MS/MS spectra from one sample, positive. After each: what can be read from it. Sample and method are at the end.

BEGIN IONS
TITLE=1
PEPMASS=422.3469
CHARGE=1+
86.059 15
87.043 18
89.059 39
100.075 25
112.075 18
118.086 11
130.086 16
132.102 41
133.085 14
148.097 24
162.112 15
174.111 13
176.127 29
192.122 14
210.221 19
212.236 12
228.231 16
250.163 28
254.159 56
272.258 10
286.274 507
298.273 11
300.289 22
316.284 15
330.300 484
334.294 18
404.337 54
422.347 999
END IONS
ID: Composition C22H48NO6+; not identified further. Observed at 767 s.

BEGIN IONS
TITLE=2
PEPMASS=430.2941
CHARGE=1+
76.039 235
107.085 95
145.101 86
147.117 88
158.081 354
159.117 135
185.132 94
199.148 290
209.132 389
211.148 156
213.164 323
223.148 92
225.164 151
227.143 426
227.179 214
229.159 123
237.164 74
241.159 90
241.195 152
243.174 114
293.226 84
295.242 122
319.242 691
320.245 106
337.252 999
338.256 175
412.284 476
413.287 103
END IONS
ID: The precursor loses H2O (water) to 412.284. Level 2: glycocholic acid | C26H43NO6 | [M+H-2H2O]+ | CC(CCC(=O)NCC(=O)O)C1CCC2C3C(O)CC4CC(O)CCC4(C)C3CC(O)C12C. (Steroids and steroid derivatives). Observed at 774 s.

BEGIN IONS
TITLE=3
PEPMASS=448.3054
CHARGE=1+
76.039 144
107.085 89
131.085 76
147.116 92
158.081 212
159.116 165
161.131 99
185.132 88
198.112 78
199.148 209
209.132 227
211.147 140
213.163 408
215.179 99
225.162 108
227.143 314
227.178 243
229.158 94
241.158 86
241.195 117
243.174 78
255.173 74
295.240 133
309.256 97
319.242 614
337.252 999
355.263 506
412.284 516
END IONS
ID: [M+H-H2O]+ of glycocholic acid (C26H43NO6); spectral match. C1(O)CC2CC(O)CCC2(C)C2CC(O)C3(C)C(C(C)CCC(=O)NCC(=O)O)CCC3C12. Observed at 775 s.

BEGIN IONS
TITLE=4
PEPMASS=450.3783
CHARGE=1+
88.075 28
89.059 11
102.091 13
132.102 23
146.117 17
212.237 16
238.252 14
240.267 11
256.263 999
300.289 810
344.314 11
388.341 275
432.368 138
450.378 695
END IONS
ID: C24H52NO6+; most likely C24H51NO6 as [M+H]+. No structure assigned. Observed at 777 s.
Chance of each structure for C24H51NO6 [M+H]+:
  CCCCCCCCCCCCN(CCOCCOCCO)CCOCCOCCO, p=16%
  CCCCCCCCCCCCN(CCOCCO)CCOCCOCCOCCO (in silico), p=15%
  not listed, p=69%

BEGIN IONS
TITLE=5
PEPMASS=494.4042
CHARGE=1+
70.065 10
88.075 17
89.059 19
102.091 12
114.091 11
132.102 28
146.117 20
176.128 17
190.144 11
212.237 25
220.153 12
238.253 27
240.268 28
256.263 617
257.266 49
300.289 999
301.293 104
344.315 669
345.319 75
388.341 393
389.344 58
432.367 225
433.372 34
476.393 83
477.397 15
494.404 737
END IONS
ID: C26H56NO7+; most likely C26H55NO7 as [M+H]+. No structure assigned. Observed at 782 s.
Chance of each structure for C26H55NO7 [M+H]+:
  CCCCCCCCCCCCN(CCOCCOCCO)CCOCCOCCOCCO (in silico), p=22%
  not listed, p=78%

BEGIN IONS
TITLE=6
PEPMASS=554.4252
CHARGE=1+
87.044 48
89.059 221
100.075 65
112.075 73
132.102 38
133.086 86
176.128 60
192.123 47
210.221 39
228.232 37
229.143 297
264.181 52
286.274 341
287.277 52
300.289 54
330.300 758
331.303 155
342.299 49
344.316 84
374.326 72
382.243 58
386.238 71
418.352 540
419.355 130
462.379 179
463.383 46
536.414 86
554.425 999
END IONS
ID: Tentative composition C28H60NO9+. Observed at 792 s.

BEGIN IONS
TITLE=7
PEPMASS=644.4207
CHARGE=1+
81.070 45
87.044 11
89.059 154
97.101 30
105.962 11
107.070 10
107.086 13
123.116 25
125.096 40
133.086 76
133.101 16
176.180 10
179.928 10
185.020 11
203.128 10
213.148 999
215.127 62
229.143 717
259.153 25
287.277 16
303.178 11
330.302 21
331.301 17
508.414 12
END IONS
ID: C30H62NO13+; most likely C30H58O13 as [M+NH4]+. No structure assigned. Observed at 799 s.

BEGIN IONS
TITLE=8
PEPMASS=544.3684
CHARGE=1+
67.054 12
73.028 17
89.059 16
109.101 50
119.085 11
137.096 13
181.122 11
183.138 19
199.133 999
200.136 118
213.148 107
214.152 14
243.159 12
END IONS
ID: Unknown. Observed at 805 s.

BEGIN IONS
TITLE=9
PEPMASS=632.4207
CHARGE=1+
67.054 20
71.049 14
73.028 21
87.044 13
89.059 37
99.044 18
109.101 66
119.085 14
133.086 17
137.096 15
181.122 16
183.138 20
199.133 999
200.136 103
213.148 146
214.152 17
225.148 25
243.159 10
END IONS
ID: C29H62NO13+; most likely C29H58O13 as [M+NH4]+. No structure assigned. Observed at 822 s.

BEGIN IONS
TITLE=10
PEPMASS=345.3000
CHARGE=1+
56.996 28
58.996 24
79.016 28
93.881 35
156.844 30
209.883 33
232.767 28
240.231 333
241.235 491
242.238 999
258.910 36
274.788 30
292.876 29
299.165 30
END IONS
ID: No confident match or formula. Observed at 826 s.

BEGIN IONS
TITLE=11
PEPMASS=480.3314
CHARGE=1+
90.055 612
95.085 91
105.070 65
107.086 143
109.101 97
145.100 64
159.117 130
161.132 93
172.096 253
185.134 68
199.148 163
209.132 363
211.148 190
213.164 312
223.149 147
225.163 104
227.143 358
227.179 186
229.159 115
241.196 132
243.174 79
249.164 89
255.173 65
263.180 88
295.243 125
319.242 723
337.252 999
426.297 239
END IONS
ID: Formula C27H45NO6, ion [M+H]+. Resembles Ala-CA (CC(NC(=O)CCC(C)C1CCC2C3C(O)CC4CC(O)CCC4(C)C3CC(O)C12C)C(=O)O) but not peak for peak; possibly an isomer. Observed at 842 s.

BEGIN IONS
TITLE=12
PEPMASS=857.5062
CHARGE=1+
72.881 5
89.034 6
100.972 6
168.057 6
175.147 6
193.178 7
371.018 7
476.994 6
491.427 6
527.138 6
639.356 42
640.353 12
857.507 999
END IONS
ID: Not annotated. Observed at 854 s.

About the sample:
Source given for the study: environmental samples
MS platform: Q Exactive
Preparation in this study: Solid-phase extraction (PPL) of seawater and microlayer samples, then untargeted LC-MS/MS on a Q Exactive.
This injection: extract: solid-phase extraction (PPL); material: sea surface microlayer; setting: seaspray mesocosm
Project: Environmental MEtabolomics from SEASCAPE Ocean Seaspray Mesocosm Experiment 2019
